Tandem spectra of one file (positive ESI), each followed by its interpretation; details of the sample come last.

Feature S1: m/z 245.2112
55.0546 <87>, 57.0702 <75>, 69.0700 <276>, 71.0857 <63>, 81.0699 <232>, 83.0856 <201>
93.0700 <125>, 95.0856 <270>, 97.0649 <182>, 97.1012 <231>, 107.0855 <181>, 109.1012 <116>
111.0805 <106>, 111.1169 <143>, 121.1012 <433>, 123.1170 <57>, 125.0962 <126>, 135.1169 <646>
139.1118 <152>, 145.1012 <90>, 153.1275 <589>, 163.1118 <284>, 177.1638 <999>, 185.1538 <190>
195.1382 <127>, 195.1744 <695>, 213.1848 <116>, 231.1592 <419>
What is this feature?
C14H29O3+; most likely C14H28O3 as [M+H]+. No structure assigned. Estimated probability 0.99. RT = 20.3 min.
Peak formulas, by exact mass: 55.0546 = C4H7+ | 57.0702 = C4H9+ | 69.0700 = C5H9+ | 71.0857 = C5H11+ | 81.0699 = C6H9+ | 83.0856 = C6H11+ | 93.0700 = C7H9+ | 95.0856 = C7H11+ | 97.0649 = C6H9O+ | 97.1012 = C7H13+ | 107.0855 = C8H11+ | 109.1012 = C8H13+ | 111.0805 = C7H11O+ | 111.1169 = C8H15+ | 121.1012 = C9H13+ | 123.1170 = C9H15+ | 125.0962 = C8H13O+ | 177.1638 = C13H21+ (CH8O3 lost) | 185.1538 = C11H21O2+ (C3H8O lost) | 195.1744 = C13H23O+ (CH6O2 lost) | 213.1848 = C13H25O2+ (CH4O lost)

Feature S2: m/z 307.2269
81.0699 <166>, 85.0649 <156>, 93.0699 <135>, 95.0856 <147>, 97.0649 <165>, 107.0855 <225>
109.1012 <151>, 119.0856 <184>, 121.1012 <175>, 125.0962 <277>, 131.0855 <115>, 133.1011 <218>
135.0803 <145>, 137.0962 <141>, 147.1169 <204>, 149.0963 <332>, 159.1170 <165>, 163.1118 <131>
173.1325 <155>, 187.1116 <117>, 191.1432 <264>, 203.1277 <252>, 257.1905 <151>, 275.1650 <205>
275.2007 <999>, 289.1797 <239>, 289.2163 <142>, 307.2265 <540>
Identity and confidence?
The ion is C19H31O3+. Estimated probability 1.00. RT = 20.4 min.
Peak formulas, by exact mass: 81.0699 = C6H9+ | 85.0649 = C5H9O+ | 93.0699 = C7H9+ | 95.0856 = C7H11+ | 97.0649 = C6H9O+ | 107.0855 = C8H11+ | 109.1012 = C8H13+ | 119.0856 = C9H11+ | 121.1012 = C9H13+ | 125.0962 = C8H13O+ | 131.0855 = C10H11+ | 133.1011 = C10H13+ | 135.0803 = C9H11O+ | 137.0962 = C9H13O+ | 147.1169 = C11H15+ | 149.0963 = C10H13O+ | 159.1170 = C12H15+ | 163.1118 = C11H15O+ | 173.1325 = C13H17+ | 191.1432 = C13H19O+ | 257.1905 = C18H25O+ (CH6O2 lost) | 275.2007 = C18H27O2+ (CH4O lost) | 289.2163 = C19H29O2+ (H2O lost) | 307.2265 = precursor

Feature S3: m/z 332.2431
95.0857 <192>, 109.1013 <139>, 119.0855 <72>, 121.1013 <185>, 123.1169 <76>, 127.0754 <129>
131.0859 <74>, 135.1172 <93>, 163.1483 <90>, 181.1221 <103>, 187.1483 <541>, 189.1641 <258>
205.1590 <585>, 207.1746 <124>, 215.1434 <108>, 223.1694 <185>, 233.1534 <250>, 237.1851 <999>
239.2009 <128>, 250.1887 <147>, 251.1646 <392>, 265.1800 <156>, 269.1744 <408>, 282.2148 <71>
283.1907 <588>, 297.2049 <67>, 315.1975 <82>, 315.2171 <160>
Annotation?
The ion is C17H34NO5+. Estimated probability 1.00. RT = 20.4 min.
Peak formulas, by exact mass: 95.0857 = C7H11+ | 109.1013 = C8H13+ | 119.0855 = C9H11+ | 121.1013 = C9H13+ | 123.1169 = C9H15+ | 127.0754 = C7H11O2+ | 131.0859 = C10H11+ | 135.1172 = C10H15+ | 163.1483 = C12H19+ | 181.1221 = C11H17O2+ | 187.1483 = C14H19+ | 189.1641 = C14H21+ | 205.1590 = C14H21O+ | 207.1746 = C14H23O+ | 215.1434 = C15H19O+ | 223.1694 = C14H23O2+ | 233.1534 = C15H21O2+ (C2H13NO3 lost) | 237.1851 = C15H25O2+ (C2H9NO3 lost) | 239.2009 = C15H27O2+ (C2H7NO3 lost) | 251.1646 = C15H23O3+ (C2H11NO2 lost) | 265.1800 = C16H25O3+ (CH9NO2 lost) | 269.1744 = C15H25O4+ (C2H9NO lost) | 283.1907 = C16H27O4+ (CH7NO lost) | 315.2171 = C17H31O5+ (NH3 lost)

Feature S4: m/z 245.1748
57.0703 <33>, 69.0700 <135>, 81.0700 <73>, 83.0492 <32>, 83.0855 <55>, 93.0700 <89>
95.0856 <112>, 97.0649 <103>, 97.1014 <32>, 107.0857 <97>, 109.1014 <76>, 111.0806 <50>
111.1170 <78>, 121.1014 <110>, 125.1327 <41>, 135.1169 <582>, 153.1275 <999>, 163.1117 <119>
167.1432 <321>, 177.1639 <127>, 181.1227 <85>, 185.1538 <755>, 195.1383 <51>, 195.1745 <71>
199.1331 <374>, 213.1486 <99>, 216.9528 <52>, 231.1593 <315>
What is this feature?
C13H25O4+; most likely C13H24O4 as [M+H]+. No structure assigned. Estimated probability 0.94. RT = 20.4 min.
Peak formulas, by exact mass: 69.0700 = C5H9+ | 81.0700 = C6H9+ | 83.0855 = C6H11+ | 93.0700 = C7H9+ | 95.0856 = C7H11+ | 97.0649 = C6H9O+ | 107.0857 = C8H11+ | 109.1014 = C8H13+ | 111.0806 = C7H11O+ | 111.1170 = C8H15+ | 121.1014 = C9H13+ | 125.1327 = C9H17+ | 135.1169 = C10H15+ | 153.1275 = C10H17O+ (C3H8O3 lost) | 163.1117 = C11H15O+ (C2H10O3 lost) | 167.1432 = C11H19O+ (C2H6O3 lost) | 181.1227 = C11H17O2+ (C2H8O2 lost) | 185.1538 = C11H21O2+ (C2H4O2 lost) | 195.1383 = C12H19O2+ (CH6O2 lost) | 199.1331 = C11H19O3+ (C2H6O lost) | 213.1486 = C12H21O3+ (CH4O lost) | 231.1593 = C12H23O4+ (CH2 lost)

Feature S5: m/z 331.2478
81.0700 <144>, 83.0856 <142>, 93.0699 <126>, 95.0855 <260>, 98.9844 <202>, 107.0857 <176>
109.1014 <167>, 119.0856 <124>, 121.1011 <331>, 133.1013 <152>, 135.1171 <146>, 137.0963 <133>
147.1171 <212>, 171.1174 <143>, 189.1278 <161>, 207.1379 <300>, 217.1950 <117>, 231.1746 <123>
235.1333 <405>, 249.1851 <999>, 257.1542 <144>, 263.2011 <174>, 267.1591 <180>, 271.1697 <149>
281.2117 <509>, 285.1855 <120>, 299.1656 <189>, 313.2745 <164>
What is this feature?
C18H35O5+; most likely C18H34O5 as [M+H]+. No structure assigned. Estimated probability 0.98. RT = 20.4 min.
Peak formulas, by exact mass: 81.0700 = C6H9+ | 83.0856 = C6H11+ | 93.0699 = C7H9+ | 95.0855 = C7H11+ | 107.0857 = C8H11+ | 109.1014 = C8H13+ | 119.0856 = C9H11+ | 121.1011 = C9H13+ | 133.1013 = C10H13+ | 135.1171 = C10H15+ | 137.0963 = C9H13O+ | 147.1171 = C11H15+ | 171.1174 = C13H15+ | 217.1950 = C16H25+ | 231.1746 = C16H23O+ | 249.1851 = C16H25O2+ (C2H10O3 lost) | 263.2011 = C17H27O2+ (CH8O3 lost) | 281.2117 = C17H29O3+ (CH6O2 lost)

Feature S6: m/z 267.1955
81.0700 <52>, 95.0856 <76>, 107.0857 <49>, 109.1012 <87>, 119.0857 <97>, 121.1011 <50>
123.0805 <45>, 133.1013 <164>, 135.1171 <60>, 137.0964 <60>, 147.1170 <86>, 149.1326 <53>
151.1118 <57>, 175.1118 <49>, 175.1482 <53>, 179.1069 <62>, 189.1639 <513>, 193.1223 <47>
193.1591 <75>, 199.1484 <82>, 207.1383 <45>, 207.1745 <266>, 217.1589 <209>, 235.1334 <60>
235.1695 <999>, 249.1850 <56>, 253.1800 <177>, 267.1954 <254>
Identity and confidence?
The ion is C16H27O3+. Possibly formed in the source. Estimated probability 1.00. RT = 20.4 min.
Peak formulas, by exact mass: 81.0700 = C6H9+ | 95.0856 = C7H11+ | 107.0857 = C8H11+ | 109.1012 = C8H13+ | 119.0857 = C9H11+ | 121.1011 = C9H13+ | 123.0805 = C8H11O+ | 133.1013 = C10H13+ | 135.1171 = C10H15+ | 137.0964 = C9H13O+ | 147.1170 = C11H15+ | 149.1326 = C11H17+ | 151.1118 = C10H15O+ | 175.1482 = C13H19+ (C3H8O3 lost) | 179.1069 = C11H15O2+ (C5H12O lost) | 189.1639 = C14H21+ (C2H6O3 lost) | 193.1223 = C12H17O2+ (C4H10O lost) | 193.1591 = C13H21O+ (C3H6O2 lost) | 199.1484 = C15H19+ (CH8O3 lost) | 207.1383 = C13H19O2+ (C3H8O lost) | 207.1745 = C14H23O+ (C2H4O2 lost) | 217.1589 = C15H21O+ (CH6O2 lost) | 235.1695 = C15H23O2+ (CH4O lost) | 249.1850 = C16H25O2+ (H2O lost) | 253.1800 = C15H25O3+ (CH2 lost) | 267.1954 = precursor

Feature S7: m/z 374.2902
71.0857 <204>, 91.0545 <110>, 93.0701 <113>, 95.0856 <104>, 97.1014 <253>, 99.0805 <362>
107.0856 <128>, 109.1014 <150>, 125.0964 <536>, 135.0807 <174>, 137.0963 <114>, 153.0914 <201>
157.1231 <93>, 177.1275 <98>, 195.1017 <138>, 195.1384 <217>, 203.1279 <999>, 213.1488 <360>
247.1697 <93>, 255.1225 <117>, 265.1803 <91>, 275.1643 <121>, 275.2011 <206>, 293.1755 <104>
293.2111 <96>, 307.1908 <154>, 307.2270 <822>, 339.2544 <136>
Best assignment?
C20H40NO5+; most likely C20H36O5 as [M+NH4]+. No structure assigned. Estimated probability 0.97. RT = 20.4 min.
Peak formulas, by exact mass: 71.0857 = C5H11+ | 91.0545 = C7H7+ | 93.0701 = C7H9+ | 95.0856 = C7H11+ | 97.1014 = C7H13+ | 99.0805 = C6H11O+ | 107.0856 = C8H11+ | 109.1014 = C8H13+ | 125.0964 = C8H13O+ | 135.0807 = C9H11O+ | 137.0963 = C9H13O+ | 153.0914 = C9H13O2+ | 157.1231 = C9H17O2+ | 177.1275 = C12H17O+ | 195.1017 = C11H15O3+ | 195.1384 = C12H19O2+ | 203.1279 = C10H19O4+ | 213.1488 = C12H21O3+ | 275.2011 = C18H27O2+ (C2H13NO3 lost) | 293.2111 = C18H29O3+ (C2H11NO2 lost) | 307.2270 = C19H31O3+ (CH9NO2 lost)

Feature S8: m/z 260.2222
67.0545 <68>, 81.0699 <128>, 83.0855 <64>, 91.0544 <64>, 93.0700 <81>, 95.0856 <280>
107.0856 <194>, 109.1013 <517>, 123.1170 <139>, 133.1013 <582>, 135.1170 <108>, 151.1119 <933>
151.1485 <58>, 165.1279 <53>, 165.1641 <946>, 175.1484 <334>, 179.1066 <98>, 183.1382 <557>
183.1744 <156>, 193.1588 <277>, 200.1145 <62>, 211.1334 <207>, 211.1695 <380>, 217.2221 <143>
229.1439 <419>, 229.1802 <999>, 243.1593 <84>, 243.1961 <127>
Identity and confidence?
C14H30NO3+; most likely C14H26O3 as [M+NH4]+. No structure assigned. Estimated probability 0.95. RT = 20.5 min.
Peak formulas, by exact mass: 67.0545 = C5H7+ | 81.0699 = C6H9+ | 83.0855 = C6H11+ | 91.0544 = C7H7+ | 93.0700 = C7H9+ | 95.0856 = C7H11+ | 107.0856 = C8H11+ | 109.1013 = C8H13+ | 123.1170 = C9H15+ | 133.1013 = C10H13+ | 135.1170 = C10H15+ | 151.1485 = C11H19+ | 165.1279 = C11H17O+ (C3H13NO2 lost) | 165.1641 = C12H21+ (C2H9NO3 lost) | 175.1484 = C13H19+ (CH11NO3 lost) | 183.1382 = C11H19O2+ (C3H11NO lost) | 183.1744 = C12H23O+ (C2H7NO2 lost) | 193.1588 = C13H21O+ (CH9NO2 lost) | 211.1695 = C13H23O2+ (CH7NO lost) | 229.1802 = C13H25O3+ (CH5N lost) | 243.1961 = C14H27O3+ (NH3 lost)

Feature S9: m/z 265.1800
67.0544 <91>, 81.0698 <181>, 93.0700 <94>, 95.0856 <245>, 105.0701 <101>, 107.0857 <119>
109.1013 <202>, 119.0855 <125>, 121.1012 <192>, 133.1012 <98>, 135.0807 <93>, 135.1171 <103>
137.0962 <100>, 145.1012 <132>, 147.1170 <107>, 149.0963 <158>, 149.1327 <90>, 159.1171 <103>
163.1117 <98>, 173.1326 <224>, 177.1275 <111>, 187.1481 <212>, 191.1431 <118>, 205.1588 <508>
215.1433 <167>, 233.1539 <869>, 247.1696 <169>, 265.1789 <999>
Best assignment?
The ion is C16H25O3+. Estimated probability 1.00. RT = 20.5 min.
Peak formulas, by exact mass: 67.0544 = C5H7+ | 81.0698 = C6H9+ | 93.0700 = C7H9+ | 95.0856 = C7H11+ | 105.0701 = C8H9+ | 107.0857 = C8H11+ | 109.1013 = C8H13+ | 119.0855 = C9H11+ | 121.1012 = C9H13+ | 133.1012 = C10H13+ | 135.0807 = C9H11O+ | 135.1171 = C10H15+ | 137.0962 = C9H13O+ | 145.1012 = C11H13+ | 147.1170 = C11H15+ | 149.0963 = C10H13O+ | 149.1327 = C11H17+ | 159.1171 = C12H15+ | 163.1117 = C11H15O+ | 173.1326 = C13H17+ (C3H8O3 lost) | 177.1275 = C12H17O+ (C4H8O2 lost) | 187.1481 = C14H19+ (C2H6O3 lost) | 191.1431 = C13H19O+ (C3H6O2 lost) | 205.1588 = C14H21O+ (C2H4O2 lost) | 215.1433 = C15H19O+ (CH6O2 lost) | 233.1539 = C15H21O2+ (CH4O lost) | 247.1696 = C16H23O2+ (H2O lost) | 265.1789 = precursor

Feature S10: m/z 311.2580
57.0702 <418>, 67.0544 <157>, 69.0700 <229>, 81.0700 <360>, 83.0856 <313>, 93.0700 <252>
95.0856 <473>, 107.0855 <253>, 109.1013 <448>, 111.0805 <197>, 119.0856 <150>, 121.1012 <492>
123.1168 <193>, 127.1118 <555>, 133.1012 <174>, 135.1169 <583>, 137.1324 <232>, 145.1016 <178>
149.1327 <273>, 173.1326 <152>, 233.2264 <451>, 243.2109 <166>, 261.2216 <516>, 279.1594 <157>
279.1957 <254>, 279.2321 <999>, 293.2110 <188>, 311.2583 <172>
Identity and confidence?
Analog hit: 8-hydroxy-8-(3-octyloxiran-2-yl)octanoic acid | CCCCCCCCC1OC1C(O)CCCCCCC(=O)O | [M+H-H2O]+ | delta +14.0157 | +CH2. Ion formula C19H35O3+. The link is tentative. RT = 20.5 min.
Peak formulas, by exact mass: 57.0702 = C4H9+ | 67.0544 = C5H7+ | 69.0700 = C5H9+ | 81.0700 = C6H9+ | 83.0856 = C6H11+ | 93.0700 = C7H9+ | 95.0856 = C7H11+ | 107.0855 = C8H11+ | 109.1013 = C8H13+ | 111.0805 = C7H11O+ | 119.0856 = C9H11+ | 121.1012 = C9H13+ | 123.1168 = C9H15+ | 133.1012 = C10H13+ | 135.1169 = C10H15+ | 137.1324 = C10H17+ | 145.1016 = C11H13+ | 149.1327 = C11H17+ | 233.2264 = C17H29+ (C2H6O3 lost) | 243.2109 = C18H27+ (CH8O3 lost) | 261.2216 = C18H29O+ (CH6O2 lost) | 279.2321 = C18H31O2+ (CH4O lost) | 311.2583 = precursor

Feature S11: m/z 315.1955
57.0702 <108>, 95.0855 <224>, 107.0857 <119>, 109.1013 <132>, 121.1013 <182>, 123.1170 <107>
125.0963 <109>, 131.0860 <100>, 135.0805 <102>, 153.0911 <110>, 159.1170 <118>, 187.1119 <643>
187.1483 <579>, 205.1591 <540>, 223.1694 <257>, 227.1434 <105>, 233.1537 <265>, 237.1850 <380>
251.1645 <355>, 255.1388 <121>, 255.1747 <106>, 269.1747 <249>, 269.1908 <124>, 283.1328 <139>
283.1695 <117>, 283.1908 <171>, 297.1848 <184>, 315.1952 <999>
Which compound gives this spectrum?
The ion is C20H27O3+. Estimated probability 1.00. RT = 20.5 min.
Peak formulas, by exact mass: 57.0702 = C4H9+ | 95.0855 = C7H11+ | 107.0857 = C8H11+ | 109.1013 = C8H13+ | 121.1013 = C9H13+ | 123.1170 = C9H15+ | 125.0963 = C8H13O+ | 131.0860 = C10H11+ | 135.0805 = C9H11O+ | 153.0911 = C9H13O2+ | 159.1170 = C12H15+ | 187.1119 = C13H15O+ | 187.1483 = C14H19+ | 205.1591 = C14H21O+ | 223.1694 = C14H23O2+ (C6H4O lost) | 227.1434 = C16H19O+ (C4H8O2 lost) | 233.1537 = C15H21O2+ (C5H6O lost) | 251.1645 = C15H23O3+ (C5H4 lost) | 255.1388 = C17H19O2+ (C3H8O lost) | 255.1747 = C18H23O+ (C2H4O2 lost) | 269.1908 = C19H25O+ (CH2O2 lost) | 283.1695 = C19H23O2+ (CH4O lost) | 297.1848 = C20H25O2+ (H2O lost) | 315.1952 = precursor

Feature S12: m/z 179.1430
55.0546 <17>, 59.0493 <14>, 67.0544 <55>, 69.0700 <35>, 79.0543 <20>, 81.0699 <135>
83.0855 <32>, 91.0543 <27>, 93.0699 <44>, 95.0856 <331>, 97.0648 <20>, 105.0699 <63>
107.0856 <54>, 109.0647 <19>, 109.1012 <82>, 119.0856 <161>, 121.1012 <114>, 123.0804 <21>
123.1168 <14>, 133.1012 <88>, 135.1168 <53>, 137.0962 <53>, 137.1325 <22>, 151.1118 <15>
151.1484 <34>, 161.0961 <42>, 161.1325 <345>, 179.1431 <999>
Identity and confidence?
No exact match. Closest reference: 10-Hydroxydecanoic acid, O=C(O)CCCCCCCCCO ([M+H-2H2O]+ 153.1274), shifted by +26.0157 (+C2H2). Ion formula C12H19O+. Most simply C2H2 more (two carbons and a double bond), position undetermined. Treat the relationship as a lead only. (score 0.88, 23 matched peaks). RT = 20.5 min.
Peak formulas, by exact mass: 55.0546 = C4H7+ | 59.0493 = C3H7O+ | 67.0544 = C5H7+ | 69.0700 = C5H9+ | 79.0543 = C6H7+ | 81.0699 = C6H9+ (C6H10O lost) | 83.0855 = C6H11+ (C6H8O lost) | 91.0543 = C7H7+ (C5H12O lost) | 93.0699 = C7H9+ (C5H10O lost) | 95.0856 = C7H11+ (C5H8O lost) | 97.0648 = C6H9O+ (C6H10 lost) | 105.0699 = C8H9+ (C4H10O lost) | 107.0856 = C8H11+ (C4H8O lost) | 109.0647 = C7H9O+ (C5H10 lost) | 109.1012 = C8H13+ (C4H6O lost) | 119.0856 = C9H11+ (C3H8O lost) | 121.1012 = C9H13+ (C3H6O lost) | 123.0804 = C8H11O+ (C4H8 lost) | 133.1012 = C10H13+ (C2H6O lost) | 135.1168 = C10H15+ (C2H4O lost) | 137.0962 = C9H13O+ (C3H6 lost) | 137.1325 = C10H17+ (C2H2O lost) | 151.1118 = C10H15O+ (C2H4 lost) | 161.1325 = C12H17+ (H2O lost) | 179.1431 = precursor

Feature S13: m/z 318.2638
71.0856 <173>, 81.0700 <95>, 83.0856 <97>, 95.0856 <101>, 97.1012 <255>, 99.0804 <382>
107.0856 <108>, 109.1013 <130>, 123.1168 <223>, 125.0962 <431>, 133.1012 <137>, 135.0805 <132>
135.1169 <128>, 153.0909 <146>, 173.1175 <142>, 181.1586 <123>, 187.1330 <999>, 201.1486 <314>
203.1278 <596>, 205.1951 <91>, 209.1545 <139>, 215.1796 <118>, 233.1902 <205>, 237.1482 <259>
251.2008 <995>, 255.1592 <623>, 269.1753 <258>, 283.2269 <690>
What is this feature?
C17H36NO4+; most likely C17H32O4 as [M+NH4]+. No structure assigned. Estimated probability 0.99. RT = 20.5 min.
Peak formulas, by exact mass: 71.0856 = C5H11+ | 81.0700 = C6H9+ | 83.0856 = C6H11+ | 95.0856 = C7H11+ | 97.1012 = C7H13+ | 99.0804 = C6H11O+ | 107.0856 = C8H11+ | 109.1013 = C8H13+ | 123.1168 = C9H15+ | 125.0962 = C8H13O+ | 133.1012 = C10H13+ | 135.0805 = C9H11O+ | 135.1169 = C10H15+ | 153.0909 = C9H13O2+ | 173.1175 = C9H17O3+ | 187.1330 = C10H19O3+ | 201.1486 = C11H21O3+ | 203.1278 = C10H19O4+ | 205.1951 = C15H25+ | 215.1796 = C16H23+ | 233.1902 = C16H25O+ (CH11NO3 lost) | 251.2008 = C16H27O2+ (CH9NO2 lost) | 283.2269 = C17H31O3+ (H2O + NH3 lost)

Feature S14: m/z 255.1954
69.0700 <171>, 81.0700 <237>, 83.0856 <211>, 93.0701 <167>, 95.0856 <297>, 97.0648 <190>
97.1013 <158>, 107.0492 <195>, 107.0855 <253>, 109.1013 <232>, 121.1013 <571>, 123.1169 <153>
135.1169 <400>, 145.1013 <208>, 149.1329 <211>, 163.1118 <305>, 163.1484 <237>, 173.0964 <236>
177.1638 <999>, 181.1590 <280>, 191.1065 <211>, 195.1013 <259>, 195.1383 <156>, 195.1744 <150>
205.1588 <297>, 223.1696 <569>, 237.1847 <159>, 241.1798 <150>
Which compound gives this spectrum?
The ion is C15H27O3+. Estimated probability 1.00. RT = 20.5 min.
Peak formulas, by exact mass: 69.0700 = C5H9+ | 81.0700 = C6H9+ | 83.0856 = C6H11+ | 93.0701 = C7H9+ | 95.0856 = C7H11+ | 97.0648 = C6H9O+ | 97.1013 = C7H13+ | 107.0492 = C7H7O+ | 107.0855 = C8H11+ | 109.1013 = C8H13+ | 121.1013 = C9H13+ | 123.1169 = C9H15+ | 135.1169 = C10H15+ | 149.1329 = C11H17+ | 163.1484 = C12H19+ (C3H8O3 lost) | 177.1638 = C13H21+ (C2H6O3 lost) | 181.1590 = C12H21O+ (C3H6O2 lost) | 195.1383 = C12H19O2+ (C3H8O lost) | 195.1744 = C13H23O+ (C2H4O2 lost) | 205.1588 = C14H21O+ (CH6O2 lost) | 223.1696 = C14H23O2+ (CH4O lost) | 237.1847 = C15H25O2+ (H2O lost) | 241.1798 = C14H25O3+ (CH2 lost)

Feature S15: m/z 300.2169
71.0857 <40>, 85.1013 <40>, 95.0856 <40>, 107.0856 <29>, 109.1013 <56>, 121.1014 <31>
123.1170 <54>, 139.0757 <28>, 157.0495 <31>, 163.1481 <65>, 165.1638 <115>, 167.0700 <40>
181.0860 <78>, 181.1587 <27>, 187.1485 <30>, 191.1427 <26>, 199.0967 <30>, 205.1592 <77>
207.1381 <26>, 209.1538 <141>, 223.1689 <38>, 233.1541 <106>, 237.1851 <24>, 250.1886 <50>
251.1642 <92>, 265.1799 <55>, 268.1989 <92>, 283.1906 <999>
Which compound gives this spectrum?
The ion is C16H30NO4+. Estimated probability 1.00. RT = 20.6 min.
Peak formulas, by exact mass: 109.1013 = C8H13+ | 123.1170 = C9H15+ | 163.1481 = C12H19+ | 165.1638 = C12H21+ | 205.1592 = C14H21O+ (C2H9NO3 lost) | 209.1538 = C13H21O2+ (C3H9NO2 lost) | 233.1541 = C15H21O2+ (CH9NO2 lost) | 251.1642 = C15H23O3+ (CH7NO lost) | 265.1799 = C16H25O3+ (H2O + NH3 lost) | 283.1906 = C16H27O4+ (NH3 lost)

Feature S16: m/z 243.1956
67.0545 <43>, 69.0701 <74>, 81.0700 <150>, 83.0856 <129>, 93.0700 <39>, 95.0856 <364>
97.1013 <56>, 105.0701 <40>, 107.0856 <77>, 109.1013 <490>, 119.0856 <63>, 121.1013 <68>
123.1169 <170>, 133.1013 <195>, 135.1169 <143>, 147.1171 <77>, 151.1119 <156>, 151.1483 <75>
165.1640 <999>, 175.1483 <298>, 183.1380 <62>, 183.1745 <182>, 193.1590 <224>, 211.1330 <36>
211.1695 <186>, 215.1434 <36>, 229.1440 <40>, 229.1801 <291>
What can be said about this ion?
C14H27O3+; most likely C14H26O3 as [M+H]+. No structure assigned. Estimated probability 0.96. RT = 20.6 min.
Peak formulas, by exact mass: 67.0545 = C5H7+ | 69.0701 = C5H9+ | 81.0700 = C6H9+ | 83.0856 = C6H11+ | 95.0856 = C7H11+ | 97.1013 = C7H13+ | 105.0701 = C8H9+ | 107.0856 = C8H11+ | 109.1013 = C8H13+ | 119.0856 = C9H11+ | 121.1013 = C9H13+ | 123.1169 = C9H15+ | 133.1013 = C10H13+ | 147.1171 = C11H15+ (C3H12O3 lost) | 151.1483 = C11H19+ (C3H8O3 lost) | 165.1640 = C12H21+ (C2H6O3 lost) | 175.1483 = C13H19+ (CH8O3 lost) | 183.1380 = C11H19O2+ (C3H8O lost) | 183.1745 = C12H23O+ (C2H4O2 lost) | 193.1590 = C13H21O+ (CH6O2 lost) | 211.1695 = C13H23O2+ (CH4O lost) | 229.1801 = C13H25O3+ (CH2 lost)
Chance of each structure for C14H26O3 [M+H]+: 0.13 methyl 11-oxotridecanoate, CCC(=O)CCCCCCCCCC(=O)OC | 0.87 not listed

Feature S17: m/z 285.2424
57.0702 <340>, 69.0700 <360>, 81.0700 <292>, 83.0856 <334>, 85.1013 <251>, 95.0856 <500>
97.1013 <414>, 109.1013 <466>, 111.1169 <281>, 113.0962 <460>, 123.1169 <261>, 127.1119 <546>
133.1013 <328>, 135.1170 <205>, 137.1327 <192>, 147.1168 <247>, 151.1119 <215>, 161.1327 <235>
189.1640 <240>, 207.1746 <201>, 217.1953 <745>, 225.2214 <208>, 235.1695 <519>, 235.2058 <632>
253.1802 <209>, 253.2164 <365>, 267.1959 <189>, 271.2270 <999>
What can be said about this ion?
The ion is C17H33O3+. Estimated probability 0.97. RT = 20.6 min.
Peak formulas, by exact mass: 57.0702 = C4H9+ | 69.0700 = C5H9+ | 81.0700 = C6H9+ | 83.0856 = C6H11+ | 85.1013 = C6H13+ | 95.0856 = C7H11+ | 97.1013 = C7H13+ | 109.1013 = C8H13+ | 111.1169 = C8H15+ | 113.0962 = C7H13O+ | 123.1169 = C9H15+ | 127.1119 = C8H15O+ | 133.1013 = C10H13+ | 135.1170 = C10H15+ | 137.1327 = C10H17+ | 147.1168 = C11H15+ | 151.1119 = C10H15O+ | 189.1640 = C14H21+ (C3H12O3 lost) | 207.1746 = C14H23O+ (C3H10O2 lost) | 217.1953 = C16H25+ (CH8O3 lost) | 225.2214 = C15H29O+ (C2H4O2 lost) | 235.2058 = C16H27O+ (CH6O2 lost) | 253.2164 = C16H29O2+ (CH4O lost) | 271.2270 = C16H31O3+ (CH2 lost)

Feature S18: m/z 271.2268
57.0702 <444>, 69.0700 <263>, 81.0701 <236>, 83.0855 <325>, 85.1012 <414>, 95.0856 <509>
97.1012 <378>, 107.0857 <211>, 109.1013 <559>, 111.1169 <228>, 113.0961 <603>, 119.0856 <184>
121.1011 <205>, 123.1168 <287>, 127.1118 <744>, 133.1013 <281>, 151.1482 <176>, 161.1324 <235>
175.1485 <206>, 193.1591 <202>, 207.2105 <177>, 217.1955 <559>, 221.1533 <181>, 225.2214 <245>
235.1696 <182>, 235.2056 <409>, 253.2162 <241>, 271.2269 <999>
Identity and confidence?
The ion is C16H31O3+. Estimated probability 1.00. RT = 20.6 min.
Peak formulas, by exact mass: 57.0702 = C4H9+ | 69.0700 = C5H9+ | 81.0701 = C6H9+ | 83.0855 = C6H11+ | 85.1012 = C6H13+ | 95.0856 = C7H11+ | 97.1012 = C7H13+ | 107.0857 = C8H11+ | 109.1013 = C8H13+ | 111.1169 = C8H15+ | 113.0961 = C7H13O+ | 119.0856 = C9H11+ | 121.1011 = C9H13+ | 123.1168 = C9H15+ | 127.1118 = C8H15O+ | 133.1013 = C10H13+ | 151.1482 = C11H19+ | 175.1485 = C13H19+ (C3H12O3 lost) | 193.1591 = C13H21O+ (C3H10O2 lost) | 207.2105 = C15H27+ (CH2O2 + H2O lost) | 217.1955 = C16H25+ (3 H2O lost) | 225.2214 = C15H29O+ (CH2O2 lost) | 235.2056 = C16H27O+ (2 H2O lost) | 253.2162 = C16H29O2+ (H2O lost) | 271.2269 = precursor

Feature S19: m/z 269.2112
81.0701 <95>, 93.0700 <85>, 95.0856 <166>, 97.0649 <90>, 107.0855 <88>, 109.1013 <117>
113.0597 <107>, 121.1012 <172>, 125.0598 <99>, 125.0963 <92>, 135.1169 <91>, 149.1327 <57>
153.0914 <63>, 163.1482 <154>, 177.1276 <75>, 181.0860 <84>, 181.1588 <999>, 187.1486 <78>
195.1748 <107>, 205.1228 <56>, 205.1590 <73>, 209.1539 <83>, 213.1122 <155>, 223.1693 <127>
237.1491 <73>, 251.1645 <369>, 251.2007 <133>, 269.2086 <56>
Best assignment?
The ion is C16H29O3+. Estimated probability 0.95. RT = 20.6 min.
Peak formulas, by exact mass: 81.0701 = C6H9+ | 93.0700 = C7H9+ | 95.0856 = C7H11+ | 97.0649 = C6H9O+ | 107.0855 = C8H11+ | 109.1013 = C8H13+ | 113.0597 = C6H9O2+ | 121.1012 = C9H13+ | 125.0598 = C7H9O2+ | 125.0963 = C8H13O+ | 135.1169 = C10H15+ | 149.1327 = C11H17+ | 153.0914 = C9H13O2+ | 163.1482 = C12H19+ | 181.1588 = C12H21O+ (C4H8O2 lost) | 187.1486 = C14H19+ (C2H10O3 lost) | 195.1748 = C13H23O+ (C3H6O2 lost) | 205.1590 = C14H21O+ (C2H8O2 lost) | 209.1539 = C13H21O2+ (C3H8O lost) | 223.1693 = C14H23O2+ (C2H6O lost) | 251.2007 = C16H27O2+ (H2O lost) | 269.2086 = precursor

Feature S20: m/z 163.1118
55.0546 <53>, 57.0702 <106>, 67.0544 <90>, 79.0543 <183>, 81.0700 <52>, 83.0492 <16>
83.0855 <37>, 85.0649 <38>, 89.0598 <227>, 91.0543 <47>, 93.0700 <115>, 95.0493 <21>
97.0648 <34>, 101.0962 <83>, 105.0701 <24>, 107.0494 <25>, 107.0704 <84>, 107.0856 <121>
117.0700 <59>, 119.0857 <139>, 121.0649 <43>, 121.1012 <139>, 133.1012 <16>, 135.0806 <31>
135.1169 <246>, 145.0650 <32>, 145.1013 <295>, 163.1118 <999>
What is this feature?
The ion is C11H15O+. Estimated probability 1.00. RT = 20.6 min.
Peak formulas, by exact mass: 55.0546 = C4H7+ | 57.0702 = C4H9+ | 67.0544 = C5H7+ (C6H8O lost) | 79.0543 = C6H7+ (C5H8O lost) | 81.0700 = C6H9+ (C5H6O lost) | 83.0492 = C5H7O+ (C6H8 lost) | 83.0855 = C6H11+ (C5H4O lost) | 85.0649 = C5H9O+ (C6H6 lost) | 91.0543 = C7H7+ (C4H8O lost) | 93.0700 = C7H9+ (C4H6O lost) | 95.0493 = C6H7O+ (C5H8 lost) | 97.0648 = C6H9O+ (C5H6 lost) | 105.0701 = C8H9+ (C3H6O lost) | 107.0494 = C7H7O+ (C4H8 lost) | 107.0856 = C8H11+ (C3H4O lost) | 117.0700 = C9H9+ (C2H6O lost) | 119.0857 = C9H11+ (C2H4O lost) | 121.0649 = C8H9O+ (C3H6 lost) | 121.1012 = C9H13+ (C2H2O lost) | 133.1012 = C10H13+ (CH2O lost) | 135.0806 = C9H11O+ (C2H4 lost) | 135.1169 = C10H15+ (CO lost) | 145.1013 = C11H13+ (H2O lost) | 163.1118 = precursor

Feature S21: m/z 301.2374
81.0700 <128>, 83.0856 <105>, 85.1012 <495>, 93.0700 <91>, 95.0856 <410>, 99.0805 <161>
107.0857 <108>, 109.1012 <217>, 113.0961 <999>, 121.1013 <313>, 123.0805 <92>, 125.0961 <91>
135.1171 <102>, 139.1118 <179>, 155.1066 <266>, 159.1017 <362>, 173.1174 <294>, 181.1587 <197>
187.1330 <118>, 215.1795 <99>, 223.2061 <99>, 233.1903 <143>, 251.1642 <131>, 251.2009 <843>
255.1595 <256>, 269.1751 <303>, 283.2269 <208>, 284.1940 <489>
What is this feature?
C17H33O4+; most likely C17H32O4 as [M+H]+. No structure assigned. Estimated probability 0.96. RT = 20.6 min.
Peak formulas, by exact mass: 81.0700 = C6H9+ | 83.0856 = C6H11+ | 85.1012 = C6H13+ | 93.0700 = C7H9+ | 95.0856 = C7H11+ | 99.0805 = C6H11O+ | 107.0857 = C8H11+ | 109.1012 = C8H13+ | 113.0961 = C7H13O+ | 121.1013 = C9H13+ | 123.0805 = C8H11O+ | 125.0961 = C8H13O+ | 135.1171 = C10H15+ | 139.1118 = C9H15O+ | 155.1066 = C9H15O2+ | 159.1017 = C8H15O3+ | 173.1174 = C9H17O3+ | 181.1587 = C12H21O+ | 187.1330 = C10H19O3+ | 215.1795 = C16H23+ (CH10O4 lost) | 223.2061 = C15H27O+ (C2H6O3 lost) | 233.1903 = C16H25O+ (CH8O3 lost) | 251.2009 = C16H27O2+ (CH6O2 lost) | 283.2269 = C17H31O3+ (H2O lost)

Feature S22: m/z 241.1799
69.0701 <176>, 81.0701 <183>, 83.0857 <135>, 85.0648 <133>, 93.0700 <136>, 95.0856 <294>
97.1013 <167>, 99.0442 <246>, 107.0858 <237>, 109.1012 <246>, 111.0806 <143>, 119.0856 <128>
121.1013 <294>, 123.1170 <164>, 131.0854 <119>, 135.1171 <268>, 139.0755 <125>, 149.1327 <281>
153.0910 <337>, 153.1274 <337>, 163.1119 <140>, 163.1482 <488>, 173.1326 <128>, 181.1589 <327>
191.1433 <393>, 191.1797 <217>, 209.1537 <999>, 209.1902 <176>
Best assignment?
The ion is C14H25O3+. Estimated probability 1.00. RT = 20.6 min.
Peak formulas, by exact mass: 69.0701 = C5H9+ | 81.0701 = C6H9+ | 83.0857 = C6H11+ | 85.0648 = C5H9O+ | 93.0700 = C7H9+ | 95.0856 = C7H11+ | 97.1013 = C7H13+ | 99.0442 = C5H7O2+ | 107.0858 = C8H11+ | 109.1012 = C8H13+ | 111.0806 = C7H11O+ | 119.0856 = C9H11+ | 121.1013 = C9H13+ | 123.1170 = C9H15+ | 131.0854 = C10H11+ | 135.1171 = C10H15+ | 139.0755 = C8H11O2+ | 149.1327 = C11H17+ (C3H8O3 lost) | 153.0910 = C9H13O2+ (C5H12O lost) | 153.1274 = C10H17O+ (C4H8O2 lost) | 163.1119 = C11H15O+ (C3H10O2 lost) | 163.1482 = C12H19+ (C2H6O3 lost) | 173.1326 = C13H17+ (CH8O3 lost) | 181.1589 = C12H21O+ (C2H4O2 lost) | 191.1433 = C13H19O+ (CH6O2 lost) | 209.1537 = C13H21O2+ (CH4O lost)

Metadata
Listed for the study as a whole: Synechococcus, environmental samples
Acquired on: Q Exactive HF
Preparation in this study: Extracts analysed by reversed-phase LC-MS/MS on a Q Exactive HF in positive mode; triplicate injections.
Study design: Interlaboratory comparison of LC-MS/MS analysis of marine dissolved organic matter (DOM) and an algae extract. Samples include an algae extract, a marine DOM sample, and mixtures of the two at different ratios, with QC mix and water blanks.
Method: positive mode LC-MS/MS, Q Exactive HF
Study: DOM Interlab-LCMS 2021 - Lab24
